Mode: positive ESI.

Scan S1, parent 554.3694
[93.0707, 1925] C7H9+;
[95.0859, 3484] C7H11+;
[107.0854, 5331] C8H11+;
[109.1008, 6694] C8H13+;
[119.0851, 3203] C9H11+;
[121.1015, 9999];
[123.1170, 2252];
[133.0997, 3230];
[135.0801, 2116] C9H11O+;
[135.1163, 4521];
[137.1307, 3134];
[139.1104, 2444];
[145.1016, 1767] C11H13+;
[147.1165, 4450];
[149.0950, 2929];
[149.1309, 2347];
[151.1092, 3027];
[159.1151, 2644];
[161.1333, 4152];
[163.1118, 5151] C11H15O+;
[165.1264, 4221];
[173.1334, 2306] C13H17+;
[175.1120, 2571] C12H15O+;
[175.1460, 2142];
[181.1213, 3391];
[193.1219, 2416] C12H17O2+;
[207.1746, 2466] C14H23O+;
[233.1559, 1803] C15H21O2+;
[467.3116, 3657];
[483.3049, 1950];
[485.3248, 6059];
[501.3190, 4606];
[503.3350, 5673];
[519.3300, 8769];
[537.3386, 6982];
[554.3646, 3178] precursor
Identity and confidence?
Ion C30H52NO8+, likely [M+NH4]+ of C30H48O8; structure open. Confidence 0.94. RT = 2.6 min

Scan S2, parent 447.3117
[107.0863, 868] C8H11+;
[133.1001, 759];
[135.1139, 604];
[137.0935, 627];
[159.1184, 1053];
[161.1311, 1070];
[163.1475, 925];
[173.1304, 554];
[175.1518, 1107];
[179.1461, 523];
[201.1586, 542];
[207.1723, 1130];
[209.1183, 829] C12H17O3+;
[231.1354, 610];
[263.1988, 1216];
[343.2039, 615];
[383.2977, 604] C26H39O2+ (loss of CH2O2 + H2O);
[393.2330, 784];
[393.2794, 1239] C27H37O2+ (loss of 3 H2O);
[395.2955, 1399];
[397.2747, 939] C26H37O3+ (loss of CH6O2);
[411.2489, 762];
[411.2914, 5751] C27H39O3+ (loss of 2 H2O);
[412.2967, 1174];
[413.2711, 1731] C26H37O4+ (loss of CH6O);
[413.3091, 3076];
[415.2840, 2566] C26H39O4+ (loss of CH4O);
[428.2855, 1286];
[428.3110, 989];
[429.2994, 9999] C27H41O4+ (loss of H2O);
[430.2627, 1067];
[430.3053, 5410];
[431.2404, 708];
[431.2808, 1750] C26H39O5+ (loss of CH4);
[431.3156, 3820];
[447.3134, 9989] precursor
Identity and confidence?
The ion is C27H43O5+. Confidence 0.97. RT = 2.7 min

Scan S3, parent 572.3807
[81.0699, 4350] C6H9+;
[93.0694, 2737] C7H9+;
[95.0854, 3772] C7H11+;
[105.0686, 3166];
[107.0847, 5746];
[109.1007, 5043] C8H13+;
[119.0850, 5224] C9H11+;
[121.1009, 9999];
[123.1166, 2512];
[125.0969, 4106] C8H13O+;
[131.0870, 3213] C10H11+;
[133.1010, 7353];
[135.0807, 2486];
[135.1162, 4726];
[143.0876, 2236];
[145.1006, 6396];
[147.1155, 5039];
[149.0979, 2329];
[151.1129, 3227] C10H15O+;
[157.0997, 4121];
[159.1178, 7206];
[161.1346, 3759];
[163.1115, 2998] C11H15O+;
[171.1166, 3191] C13H15+;
[173.1322, 4018] C13H17+;
[175.1119, 2447] C12H15O+;
[175.1504, 2844];
[187.1482, 6620] C14H19+;
[189.1664, 5292];
[201.1628, 2895];
[203.1396, 2494];
[207.1748, 5947];
[215.1783, 3115];
[219.1761, 2429] C15H23O+;
[227.1782, 4194];
[572.3789, 7114] precursor
What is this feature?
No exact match. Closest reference: a known compound, C=C1C(OC2OC(CO)C(O)C(O)C2O)CC2C(C)(C)C(O)CCC2(C)C1CCC(C)=CCO ([M+NH4]+ 502.3374), shifted by +70.0419 (+C4H6O). Ion C30H54NO9+, neutral C30H50O9. Treat the relationship as a lead only. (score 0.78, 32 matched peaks). RT = 2.8 min

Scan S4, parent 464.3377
[93.0704, 342];
[95.0859, 416] C7H11+;
[119.0872, 287];
[121.1014, 352];
[123.0843, 291];
[133.1007, 529];
[147.1177, 318];
[161.1350, 393];
[163.1102, 482];
[163.1483, 389];
[165.1273, 378];
[181.1227, 355];
[189.1633, 1246] C14H21+;
[207.0995, 352];
[207.1745, 4172] C14H23O+;
[208.1793, 369];
[289.1786, 597];
[365.2866, 467] C26H37O+ (loss of CH9NO4);
[383.2918, 455];
[393.2778, 1789] C27H37O2+ (loss of H9NO3);
[394.2812, 314];
[401.3018, 499];
[411.2893, 3274] C27H39O3+ (loss of 2 H2O + NH3);
[412.2930, 391];
[413.3070, 408];
[427.2881, 301];
[428.2925, 532];
[429.3004, 9999] C27H41O4+ (loss of H2O + NH3);
[430.3061, 2109];
[445.2856, 529];
[446.2740, 449];
[446.2901, 661];
[446.3011, 434];
[447.3134, 3435] C27H43O5+ (loss of NH3);
[448.3113, 522];
[464.3317, 2148]
Annotation?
Ion C27H46NO5+, likely [M+NH4]+ of C27H42O5; structure open. Confidence 0.95. RT = 2.9 min

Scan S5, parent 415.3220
[95.0473, 116];
[95.0871, 124];
[107.0858, 207] C8H11+;
[119.0840, 186];
[121.0990, 220];
[123.0792, 122];
[131.0867, 113];
[133.1009, 131];
[147.1193, 238];
[161.1324, 208];
[163.1485, 143];
[173.1326, 400] C13H17+;
[175.1469, 417];
[179.1447, 146] C12H19O+;
[187.1481, 233] C14H19+;
[189.1632, 193];
[193.1212, 125];
[207.1731, 136];
[221.1570, 117];
[229.1993, 118];
[231.1729, 170];
[235.1669, 261];
[247.2026, 139];
[255.2153, 222];
[257.1890, 116];
[273.2194, 163];
[275.1983, 894];
[276.2043, 164];
[361.2988, 121];
[379.2980, 496];
[380.3028, 133];
[381.2281, 147];
[397.3091, 3103] C27H41O2+ (loss of H2O);
[398.3116, 630];
[399.2543, 145];
[415.3200, 9999] precursor
Annotation?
The ion is C27H43O3+. Another ion of the same compound would help confirm this. Confidence 0.94. RT = 2.9 min

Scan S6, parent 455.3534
[93.0730, 348];
[107.0836, 491];
[109.0672, 720];
[109.1021, 1916] C8H13+;
[121.1012, 1138];
[123.1171, 477];
[135.1171, 715];
[137.0976, 436] C9H13O+;
[149.1329, 484];
[161.1275, 604];
[165.1297, 486];
[167.1168, 341];
[173.1354, 649];
[174.1339, 416];
[175.1477, 774];
[189.1639, 515] C14H21+;
[191.1435, 395] C13H19O+;
[191.1786, 343];
[199.1490, 386] C15H19+;
[207.1743, 2859] C14H23O+;
[215.1450, 466] C15H19O+;
[219.1733, 445];
[233.1502, 488];
[275.1993, 1490];
[293.2117, 640] C18H29O3+ (loss of C12H18);
[311.2426, 400];
[329.2141, 359] C21H29O3+ (loss of C9H18);
[419.2831, 556];
[419.3248, 1006];
[437.2604, 747];
[437.2961, 956];
[437.3429, 4577] C30H45O2+ (loss of H2O);
[437.4059, 359];
[438.3389, 1315];
[439.3580, 459];
[455.3534, 9999] precursor
Annotation?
The ion is C30H47O3+. Confidence 0.99. RT = 3.0 min

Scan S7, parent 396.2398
[123.1168, 1230];
[125.1316, 944];
[137.1317, 1803];
[161.0597, 978] C10H9O2+;
[163.0384, 954];
[175.0388, 699] C10H7O3+;
[175.1467, 1135];
[191.0340, 6845] C10H7O4+;
[191.0664, 682];
[192.0384, 724];
[205.0491, 2512] C11H9O4+ (loss of C10H25NO2);
[207.0649, 1048] C11H11O4+ (loss of C10H23NO2);
[219.0659, 2481];
[223.0598, 5366] C11H11O5+ (loss of C10H23NO);
[237.0760, 641] C12H13O5+ (loss of C9H21NO);
[247.0960, 1094];
[261.1107, 757];
[265.1577, 868];
[273.1102, 726];
[283.1685, 4089] C19H23O2+ (loss of C2H11NO4);
[293.1548, 1071] C20H21O2+ (loss of CH13NO4);
[297.1849, 979] C20H25O2+ (loss of CH9NO4);
[299.1613, 706];
[301.1797, 1252] C19H25O3+ (loss of C2H9NO3);
[311.1637, 4719] C20H23O3+ (loss of CH11NO3);
[312.1670, 710];
[315.1939, 5864];
[316.1985, 676];
[325.1778, 2191];
[329.1746, 3593] C20H25O4+ (loss of CH9NO2);
[331.1902, 668] C20H27O4+ (loss of CH7NO2);
[343.1905, 9999] C21H27O4+ (loss of 2 H2O + NH3);
[344.1935, 1590];
[361.2010, 8832] C21H29O5+ (loss of H2O + NH3);
[362.2034, 1747];
[396.2360, 2115] precursor
What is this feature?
Ion C21H34NO6+, likely [M+NH4]+ of C21H30O6; structure open. Confidence 0.96. RT = 3.1 min

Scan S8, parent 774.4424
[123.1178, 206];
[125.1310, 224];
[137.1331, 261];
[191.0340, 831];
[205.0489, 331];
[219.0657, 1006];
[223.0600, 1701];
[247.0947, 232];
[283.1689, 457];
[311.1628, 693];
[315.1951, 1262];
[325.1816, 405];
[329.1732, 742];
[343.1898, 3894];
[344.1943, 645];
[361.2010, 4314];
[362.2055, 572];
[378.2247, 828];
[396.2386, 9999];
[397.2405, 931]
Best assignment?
No annotation. RT = 3.1 min

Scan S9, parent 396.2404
[123.1162, 777];
[125.1322, 652] C9H17+;
[137.1328, 1153] C10H17+;
[161.0600, 804] C10H9O2+;
[163.0389, 601] C9H7O3+;
[175.1488, 893];
[191.0342, 5493] C10H7O4+;
[191.0701, 502] C11H11O3+;
[205.0490, 1745] C11H9O4+ (loss of C10H25NO2);
[207.0655, 917] C11H11O4+ (loss of C10H23NO2);
[219.0651, 3022];
[223.0605, 5361] C11H11O5+ (loss of C10H23NO);
[247.0956, 1088];
[261.1128, 757];
[265.1601, 652] C19H21O+ (loss of C2H13NO5);
[273.1121, 630];
[283.1696, 3869] C19H23O2+ (loss of C2H11NO4);
[284.1737, 633];
[293.1525, 896];
[297.1865, 985] C20H25O2+ (loss of CH9NO4);
[299.1650, 843] C19H23O3+ (loss of C2H11NO3);
[301.1788, 1262];
[311.1647, 4209] C20H23O3+ (loss of CH11NO3);
[312.1680, 691];
[315.1958, 5576] C20H27O3+ (loss of CH7NO3);
[316.1975, 898];
[325.1801, 1893] C21H25O3+ (loss of H9NO3);
[329.1750, 3452] C20H25O4+ (loss of CH9NO2);
[330.1769, 600];
[331.1903, 832] C20H27O4+ (loss of CH7NO2);
[343.1909, 9999] C21H27O4+ (loss of 2 H2O + NH3);
[344.1930, 1435];
[361.2014, 7572] C21H29O5+ (loss of H2O + NH3);
[362.2046, 1268];
[378.2283, 592] C21H32NO5+ (loss of H2O);
[396.2384, 2859] precursor
Annotation?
Ion C21H34NO6+, likely [M+NH4]+ of C21H30O6; structure open. Confidence 0.96. RT = 3.1 min

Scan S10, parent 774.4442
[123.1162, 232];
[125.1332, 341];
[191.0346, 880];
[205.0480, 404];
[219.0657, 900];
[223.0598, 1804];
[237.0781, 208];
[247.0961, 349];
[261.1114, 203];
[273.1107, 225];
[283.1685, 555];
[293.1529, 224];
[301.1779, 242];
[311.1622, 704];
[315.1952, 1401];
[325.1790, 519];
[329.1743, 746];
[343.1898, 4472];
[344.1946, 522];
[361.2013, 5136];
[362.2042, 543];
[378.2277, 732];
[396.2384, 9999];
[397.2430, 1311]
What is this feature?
No confident match or formula. RT = 3.1 min

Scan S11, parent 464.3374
[88.0751, 345];
[95.0907, 289];
[107.0856, 292];
[109.1019, 456] C8H13+;
[159.1165, 310];
[161.1311, 307];
[163.1139, 532];
[163.1469, 310];
[173.1309, 305];
[175.1092, 400];
[181.0912, 448];
[189.1256, 292];
[189.1634, 1067] C14H21+;
[205.1238, 286];
[205.1588, 451] C14H21O+;
[207.1003, 334];
[207.1747, 3955] C14H23O+;
[248.1756, 302];
[265.1788, 597];
[277.1794, 315];
[381.2680, 302];
[383.2838, 547];
[393.2818, 646] C27H37O2+ (loss of H9NO3);
[401.3066, 1099] C26H41O3+ (loss of CH5NO2);
[411.2880, 2815];
[412.2877, 562] C26H38NO3+ (loss of CH8O2);
[427.2856, 403];
[428.2871, 1422];
[429.2994, 9999] C27H41O4+ (loss of H2O + NH3);
[430.3072, 2452] C27H42O4+•;
[445.2924, 695];
[446.3069, 878];
[447.3105, 9994] C27H43O5+ (loss of NH3);
[447.3893, 391];
[448.3193, 2854] C27H44O5+•;
[464.3351, 2275] precursor
Which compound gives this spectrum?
Ion C27H46NO5+, likely [M+NH4]+ of C27H42O5; structure open. Confidence 0.95. RT = 3.2 min

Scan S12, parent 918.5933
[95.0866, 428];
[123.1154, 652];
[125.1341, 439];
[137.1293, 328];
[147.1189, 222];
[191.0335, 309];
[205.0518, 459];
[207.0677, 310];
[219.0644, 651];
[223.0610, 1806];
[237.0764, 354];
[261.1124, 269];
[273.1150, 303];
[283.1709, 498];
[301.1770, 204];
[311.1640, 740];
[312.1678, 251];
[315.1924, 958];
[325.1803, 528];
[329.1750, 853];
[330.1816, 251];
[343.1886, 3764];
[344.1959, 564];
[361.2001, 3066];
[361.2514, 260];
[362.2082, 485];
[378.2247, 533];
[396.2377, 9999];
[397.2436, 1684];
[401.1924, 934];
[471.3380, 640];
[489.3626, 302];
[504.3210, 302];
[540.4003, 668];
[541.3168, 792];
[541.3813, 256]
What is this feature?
Unknown. RT = 3.2 min

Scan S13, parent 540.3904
[107.0849, 2363] C8H11+;
[109.1017, 2157] C8H13+;
[119.0856, 1597] C9H11+;
[121.1011, 3147];
[123.1156, 1461];
[133.1014, 1507];
[135.1161, 1921];
[145.1005, 1570];
[147.1168, 3874];
[149.1320, 2198];
[159.1164, 2093];
[161.1319, 2405];
[163.1122, 2047] C11H15O+;
[163.1470, 1413];
[165.1277, 2320] C11H17O+;
[173.1321, 2480] C13H17+;
[175.1475, 3408];
[189.1268, 1743];
[191.1062, 2649] C12H15O2+;
[191.1454, 1686];
[207.1379, 1573] C13H19O2+;
[207.1735, 3337];
[209.1157, 2116];
[297.2209, 3735];
[315.2319, 2851];
[331.2271, 2268];
[369.2782, 1564];
[453.3346, 2590];
[471.3475, 4013];
[487.3383, 1837];
[489.3566, 1998];
[505.3513, 9999] C30H49O6+ (loss of H2O + NH3);
[506.3565, 1604];
[523.3623, 8681] C30H51O7+ (loss of NH3);
[524.3666, 1675];
[540.3912, 1666] precursor
What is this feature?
Ion C30H54NO7+, likely [M+NH4]+ of C30H50O7; structure open. Confidence 0.95. RT = 3.2 min

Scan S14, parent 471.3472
[109.1006, 766] C8H13+;
[121.1002, 433];
[133.1018, 234];
[135.1204, 352];
[145.1001, 232];
[147.1180, 317];
[149.1340, 279];
[161.1309, 310];
[165.1295, 763];
[171.1261, 216];
[173.1335, 392] C13H17+;
[175.1518, 301];
[185.1344, 235] C14H17+;
[187.1486, 280] C14H19+;
[189.1273, 230] C13H17O+;
[189.1609, 226];
[207.1384, 375] C13H19O2+;
[207.1750, 942] C14H23O+;
[209.1273, 215];
[229.1542, 440];
[271.2433, 299] C20H31+;
[273.2226, 298] C19H29O+ (loss of C11H18O3);
[317.2253, 232];
[343.2679, 240];
[387.2907, 582] C25H39O3+ (loss of C5H8O);
[407.3065, 303];
[407.3220, 246];
[435.2861, 397];
[435.3249, 846] C30H43O2+ (loss of 2 H2O);
[436.3267, 218];
[437.2513, 311];
[452.3389, 484];
[453.3377, 3003] C30H45O3+ (loss of H2O);
[454.3382, 814];
[455.3434, 274];
[471.3461, 9999] precursor
What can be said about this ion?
The ion is C30H47O4+. Confidence 0.99. RT = 3.3 min

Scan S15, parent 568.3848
[95.0854, 2340] C7H11+;
[107.0848, 3093];
[109.1009, 8725] C8H13+;
[119.0855, 5073] C9H11+;
[121.1005, 2419];
[123.1159, 1761];
[133.1011, 2697];
[135.0797, 1808];
[135.1151, 2296];
[137.0958, 7167] C9H13O+;
[137.1326, 3208] C10H17+;
[147.1172, 2956];
[151.1114, 4167] C10H15O+;
[155.1062, 4919] C9H15O2+;
[159.1153, 2398];
[161.0969, 2685] C11H13O+;
[161.1343, 2502];
[165.0905, 2519];
[171.1140, 1953];
[173.1329, 2788] C13H17+;
[175.1126, 2236] C12H15O+;
[187.1488, 2043] C14H19+;
[189.1266, 3381];
[193.1221, 2461] C12H17O2+;
[207.1359, 1963];
[219.1381, 2040] C14H19O2+;
[257.2243, 2037];
[259.1674, 2162];
[285.2207, 2524] C20H29O+;
[303.2316, 9999] C20H31O2+;
[331.2274, 4323] C21H31O3+;
[365.2313, 6030] C21H33O5+;
[481.3324, 3540];
[499.3405, 6630];
[515.3324, 4304];
[533.3451, 8329]
What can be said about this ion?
Ion C31H54NO8+, likely [M+NH4]+ of C31H50O8; structure open. Confidence 0.92. RT = 3.3 min

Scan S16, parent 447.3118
[121.1032, 695];
[123.1232, 574];
[135.1162, 479];
[147.1150, 646];
[149.1316, 464];
[161.1392, 449];
[163.1124, 618] C11H15O+;
[167.1080, 489] C10H15O2+;
[175.1497, 646];
[179.1072, 517] C11H15O2+;
[191.1049, 1219];
[191.1385, 487];
[193.1228, 603] C12H17O2+;
[207.1364, 519];
[207.1739, 4240] C14H23O+;
[208.1770, 680];
[215.1442, 504] C15H19O+;
[247.1702, 536] C16H23O2+;
[247.2073, 648] C17H27O+;
[249.1875, 445] C16H25O2+ (loss of C11H18O3);
[277.1748, 690];
[291.2003, 978];
[393.2766, 665];
[395.2927, 1909];
[397.2701, 1341];
[411.2907, 2339] C27H39O3+ (loss of 2 H2O);
[413.2576, 653];
[413.3057, 7616];
[414.3033, 514];
[415.2831, 7914] C26H39O4+ (loss of CH4O);
[416.2945, 534];
[429.1315, 472];
[429.2985, 5488];
[430.3083, 9999] C27H42O4+•;
[431.3152, 5873];
[447.3115, 6362] precursor
Annotation?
The ion is C27H43O5+. Confidence 0.97. RT = 3.3 min

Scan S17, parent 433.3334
[109.1006, 438] C8H13+;
[119.0860, 515] C9H11+;
[121.1014, 1133];
[145.1038, 345];
[147.1173, 834];
[149.1332, 662];
[159.1157, 350];
[161.1333, 915];
[163.1480, 428];
[165.1259, 662];
[171.1116, 458];
[175.1472, 1086];
[179.1476, 359];
[187.1512, 360];
[189.1634, 793] C14H21+;
[191.1056, 797];
[191.1433, 468] C13H19O+;
[205.1559, 376];
[255.2153, 368];
[259.0419, 333];
[275.1995, 521];
[369.3165, 513] C26H41O+ (loss of CH2O2 + H2O);
[379.1676, 1139];
[379.2997, 1833] C27H39O+ (loss of 3 H2O);
[380.1739, 497];
[381.1658, 796];
[397.2407, 790];
[397.3093, 3479] C27H41O2+ (loss of 2 H2O);
[398.2377, 407];
[398.3129, 1039];
[415.2444, 426];
[415.3198, 9999] C27H43O3+ (loss of H2O);
[416.3240, 4333];
[417.3075, 851];
[417.3172, 809];
[433.3293, 3215] precursor
What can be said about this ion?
The ion is C27H45O4+. Confidence 1.00. RT = 3.3 min

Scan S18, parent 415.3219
[119.0861, 260] C9H11+;
[121.1017, 1119];
[123.1168, 419];
[133.1003, 327];
[135.1155, 276];
[147.1166, 574];
[149.1333, 693];
[157.0987, 199];
[159.1176, 508];
[161.1321, 827];
[163.1462, 344];
[165.1271, 269] C11H17O+;
[173.1328, 572] C13H17+;
[175.1492, 1321];
[177.1624, 244];
[179.1433, 227] C12H19O+;
[187.1505, 372];
[189.1650, 453] C14H21+;
[191.1438, 257] C13H19O+;
[193.1593, 245] C13H21O+;
[199.1460, 236];
[203.1775, 226];
[207.1373, 266];
[217.1569, 258];
[241.1940, 336];
[247.2072, 199];
[255.2098, 421];
[259.2073, 389];
[273.2229, 532];
[361.2908, 270] C27H37+ (loss of 3 H2O);
[369.3135, 356];
[379.2990, 2213] C27H39O+ (loss of 2 H2O);
[380.3029, 216];
[397.3103, 4807] C27H41O2+ (loss of H2O);
[398.3104, 1071];
[415.3205, 9999] precursor
Best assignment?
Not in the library, but it fragments like 9-acetyl-17-hydroxy-10,14-dimethyl-20-oxahexacyclo[11.9.0.0<2,10>.0<4,9>.0<14, 19>.0<19,21>]docosane (CC(=O)C12CCCCC1CC1C3CC4OC45CC(O)CCC5(C)C3CCC12C) offset by +28.0313 = +C2H4. Likely C27H42O3, observed as [M+H]+. Treat the relationship as a lead only. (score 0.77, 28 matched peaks) Co-elutes with S17, which gives this ion as a fragment: possibly formed in the source. RT = 3.3 min

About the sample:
Source given for the study: eudicotyledons
Mass spectrometer: Maxis II q-TOF
Preparation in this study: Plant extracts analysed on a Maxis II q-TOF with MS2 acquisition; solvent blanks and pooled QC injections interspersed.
Project: Various plant parts
